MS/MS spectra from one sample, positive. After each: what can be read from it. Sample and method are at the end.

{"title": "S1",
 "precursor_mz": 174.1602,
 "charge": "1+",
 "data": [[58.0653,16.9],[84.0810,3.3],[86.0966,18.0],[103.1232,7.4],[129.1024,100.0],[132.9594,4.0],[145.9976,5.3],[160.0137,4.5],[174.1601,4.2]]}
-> Composition C8H20N3O+; not identified further. Observed at 1712 s.
Structure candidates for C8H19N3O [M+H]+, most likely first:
0.30 1-[3-(dimethylamino)propyl]-3-ethylurea, CCNC(=O)NCCCN(C)C
0.03 3-[3-(dimethylamino)propyl]-1,1-dimethylurea, CN(C)CCCNC(=O)N(C)C
0.67 none of these
Assigned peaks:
174.1601 = C8H20N3O+ (precursor)
129.1024 = C6H13N2O+ loss of C2H7N
103.1232 = C5H15N2+ loss of C3H5NO
86.0966 = C5H12N+ loss of C3H8N2O
58.0653 = C3H8N+

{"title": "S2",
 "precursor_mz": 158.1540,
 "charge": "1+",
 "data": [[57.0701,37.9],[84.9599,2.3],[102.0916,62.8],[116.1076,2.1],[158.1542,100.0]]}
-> Ion C9H20NO+, likely [M+H]+ of C9H19NO; structure open. Observed at 1717 s.
Assigned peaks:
158.1542 = C9H20NO+ (precursor)
102.0916 = C5H12NO+ loss of C4H8
57.0701 = C4H9+

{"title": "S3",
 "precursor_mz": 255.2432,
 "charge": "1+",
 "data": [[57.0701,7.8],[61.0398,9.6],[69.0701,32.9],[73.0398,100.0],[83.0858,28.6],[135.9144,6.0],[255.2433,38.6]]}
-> Ion C15H31N2O+, likely [M+H]+ of C15H30N2O; structure open. Observed at 1716 s.
Assigned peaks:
255.2433 = C15H31N2O+ (precursor)
83.0858 = C6H11+
73.0398 = C2H5N2O+
69.0701 = C5H9+
57.0701 = C4H9+

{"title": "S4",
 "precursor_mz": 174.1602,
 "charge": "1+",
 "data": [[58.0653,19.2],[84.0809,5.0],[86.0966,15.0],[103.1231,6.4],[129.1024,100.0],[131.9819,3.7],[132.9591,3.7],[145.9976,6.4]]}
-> Composition C8H20N3O+; not identified further. Observed at 1718 s.
Structure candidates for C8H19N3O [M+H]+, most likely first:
0.30 1-[3-(dimethylamino)propyl]-3-ethylurea, CCNC(=O)NCCCN(C)C
0.03 3-[3-(dimethylamino)propyl]-1,1-dimethylurea, CN(C)CCCNC(=O)N(C)C
0.67 none of these
Assigned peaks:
129.1024 = C6H13N2O+ loss of C2H7N
103.1231 = C5H15N2+ loss of C3H5NO
86.0966 = C5H12N+ loss of C3H8N2O
84.0809 = C5H10N+ loss of C3H10N2O
58.0653 = C3H8N+

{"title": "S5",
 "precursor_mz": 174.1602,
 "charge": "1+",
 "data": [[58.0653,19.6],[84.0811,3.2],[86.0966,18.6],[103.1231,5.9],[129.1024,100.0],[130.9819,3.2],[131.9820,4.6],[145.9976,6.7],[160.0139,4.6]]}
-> Composition C8H20N3O+; not identified further. Observed at 1714 s.
Structure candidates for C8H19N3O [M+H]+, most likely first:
0.30 1-[3-(dimethylamino)propyl]-3-ethylurea, CCNC(=O)NCCCN(C)C
0.03 3-[3-(dimethylamino)propyl]-1,1-dimethylurea, CN(C)CCCNC(=O)N(C)C
0.67 none of these
Assigned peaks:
129.1024 = C6H13N2O+ loss of C2H7N
103.1231 = C5H15N2+ loss of C3H5NO
86.0966 = C5H12N+ loss of C3H8N2O
58.0653 = C3H8N+

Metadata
Source: Mus musculus
Acquired on: Orbitrap ID-X
Preparation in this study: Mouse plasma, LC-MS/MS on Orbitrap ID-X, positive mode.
Method: positive mode, Orbitrap ID-X
Treatment: untreated control
Material: plasma
Data set: Snake Metabolomics bothrops Daboia
